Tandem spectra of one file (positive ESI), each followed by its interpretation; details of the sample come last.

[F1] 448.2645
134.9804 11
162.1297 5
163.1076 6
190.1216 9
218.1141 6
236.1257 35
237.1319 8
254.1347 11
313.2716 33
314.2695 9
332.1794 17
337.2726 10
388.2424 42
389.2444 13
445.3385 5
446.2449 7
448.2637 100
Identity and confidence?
Composition C23H39NNaO6+; not identified further. This ion alone may not settle the call. Retention 6.5 min.
Fragment ions: 163.1076 C9H16NaO+ | 190.1216 C12H16NO+ | 236.1257 C13H18NO3+ | 313.2716 C19H37O3+ | 332.1794 C17H27NNaO4+ | 337.2726 C21H37O3+ | 388.2424 C21H35NNaO4+ | 448.2637 C23H39NNaO6+ (precursor)

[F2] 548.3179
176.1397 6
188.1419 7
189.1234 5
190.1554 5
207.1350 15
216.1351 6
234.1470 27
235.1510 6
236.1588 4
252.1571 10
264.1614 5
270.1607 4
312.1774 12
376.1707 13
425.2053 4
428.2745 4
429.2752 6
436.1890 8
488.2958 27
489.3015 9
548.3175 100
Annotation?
C28H47NNaO8+; most likely C28H47NO8 as [M+Na]+. No structure assigned. Likely class: Carboxylic acids and derivatives. Retention 6.8 min.
Fragment ions: 176.1397 C10H19NNa+ | 188.1419 C13H18N+ | 189.1234 C11H18NaO+ | 190.1554 C11H21NNa+ | 207.1350 C13H19O2+ | 234.1470 C14H20NO2+ | 236.1588 C12H23NNaO2+ | 252.1571 C14H22NO3+ | 312.1774 C16H26NO5+ | 376.1707 C18H27NNaO6+ | 429.2752 C21H42NaO7+ | 436.1890 C20H31NNaO8+ | 548.3175 C28H47NNaO8+ (precursor)

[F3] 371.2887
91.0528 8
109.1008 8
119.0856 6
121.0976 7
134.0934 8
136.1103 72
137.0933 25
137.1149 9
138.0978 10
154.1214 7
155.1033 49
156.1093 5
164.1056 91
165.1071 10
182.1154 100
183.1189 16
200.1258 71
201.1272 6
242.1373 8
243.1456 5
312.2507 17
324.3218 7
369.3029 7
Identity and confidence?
Composition C20H39N2O4+; not identified further. Likely class: Fatty Acyls. Retention 6.7 min.
Fragment ions: 91.0528 C7H7+ | 109.1008 C8H13+ | 136.1103 C9H14N+ | 154.1214 C9H16NO+ | 164.1056 C10H14NO+ | 182.1154 C10H16NO2+ | 200.1258 C10H18NO3+ | 242.1373 C12H20NO4+ | 312.2507 C18H34NO3+

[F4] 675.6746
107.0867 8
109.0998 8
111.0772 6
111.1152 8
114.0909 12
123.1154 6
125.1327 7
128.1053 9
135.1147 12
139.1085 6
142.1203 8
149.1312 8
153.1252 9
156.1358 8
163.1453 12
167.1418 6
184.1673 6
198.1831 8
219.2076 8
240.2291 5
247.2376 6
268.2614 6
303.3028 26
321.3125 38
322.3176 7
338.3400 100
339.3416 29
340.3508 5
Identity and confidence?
Composition C44H87N2O2+; not identified further. Likely class: Fatty Acyls. Retention 8.6 min.
Fragment ions: 109.0998 C8H13+ | 111.1152 C8H15+ | 114.0909 C6H12NO+ | 123.1154 C9H15+ | 128.1053 C7H14NO+ | 135.1147 C10H15+ | 142.1203 C8H16NO+ | 149.1312 C11H17+ | 153.1252 C10H17O+ | 156.1358 C9H18NO+ | 167.1418 C11H19O+ | 184.1673 C11H22NO+ | 198.1831 C12H24NO+ | 219.2076 C16H27+ | 240.2291 C15H30NO+ | 268.2614 C17H34NO+ | 303.3028 C22H39+ | 321.3125 C22H41O+ | 338.3400 C22H44NO+

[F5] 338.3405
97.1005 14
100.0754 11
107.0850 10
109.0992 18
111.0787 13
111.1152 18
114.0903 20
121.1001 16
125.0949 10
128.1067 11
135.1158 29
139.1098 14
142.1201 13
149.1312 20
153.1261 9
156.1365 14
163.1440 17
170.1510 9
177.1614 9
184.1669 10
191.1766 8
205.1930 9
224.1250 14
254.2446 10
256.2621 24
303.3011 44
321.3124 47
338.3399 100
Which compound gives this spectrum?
Composition C22H44NO+; not identified further. Likely class: Fatty Acyls. Retention 8.5 min.
Fragment ions: 97.1005 C7H13+ | 100.0754 C5H10NO+ | 107.0850 C8H11+ | 109.0992 C8H13+ | 111.0787 C7H11O+ | 111.1152 C8H15+ | 114.0903 C6H12NO+ | 121.1001 C9H13+ | 125.0949 C8H13O+ | 128.1067 C7H14NO+ | 135.1158 C10H15+ | 139.1098 C9H15O+ | 142.1201 C8H16NO+ | 149.1312 C11H17+ | 153.1261 C10H17O+ | 156.1365 C9H18NO+ | 177.1614 C13H21+ | 184.1669 C11H22NO+ | 254.2446 C16H32NO+ | 256.2621 C16H34NO+ | 303.3011 C22H39+ | 321.3124 C22H41O+ | 338.3399 C22H44NO+ (precursor)

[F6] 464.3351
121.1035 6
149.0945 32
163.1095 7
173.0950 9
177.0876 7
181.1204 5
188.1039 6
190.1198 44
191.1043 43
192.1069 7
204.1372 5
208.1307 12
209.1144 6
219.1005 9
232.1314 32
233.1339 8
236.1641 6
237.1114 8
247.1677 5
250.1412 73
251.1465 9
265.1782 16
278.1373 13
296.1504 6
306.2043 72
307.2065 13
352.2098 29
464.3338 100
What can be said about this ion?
Composition C27H46NO5+; not identified further. Retention 7.8 min.
Fragment ions: 149.0945 C10H13O+ | 163.1095 C11H15O+ | 173.0950 C12H13O+ | 181.1204 C11H17O2+ | 188.1039 C12H14NO+ | 190.1198 C12H16NO+ | 191.1043 C12H15O2+ | 204.1372 C13H18NO+ | 208.1307 C12H18NO2+ | 209.1144 C12H17O3+ | 219.1005 C13H15O3+ | 232.1314 C14H18NO2+ | 237.1114 C13H17O4+ | 247.1677 C16H23O2+ | 250.1412 C14H20NO3+ | 265.1782 C16H25O3+ | 278.1373 C15H20NO4+ | 306.2043 C18H28NO3+ | 352.2098 C19H30NO5+ | 464.3338 C27H46NO5+ (precursor)

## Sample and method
Organism: Solanum lycopersicum
Instrument: maXis
Study design: Untargeted LC-MS/MS metabolomics of dissected aerial tissues (leaf, stem, flower, fruit, petiole) of tomato, pepper and Bluewitch nightshade plants, to map metabolite distribution across plant parts for 3D imaging. Tissue types are compared within each species.
Method: maXis QTOF, C18, positive mode
Material: stem
Project: 3D Nightshade MaXis
Keywords: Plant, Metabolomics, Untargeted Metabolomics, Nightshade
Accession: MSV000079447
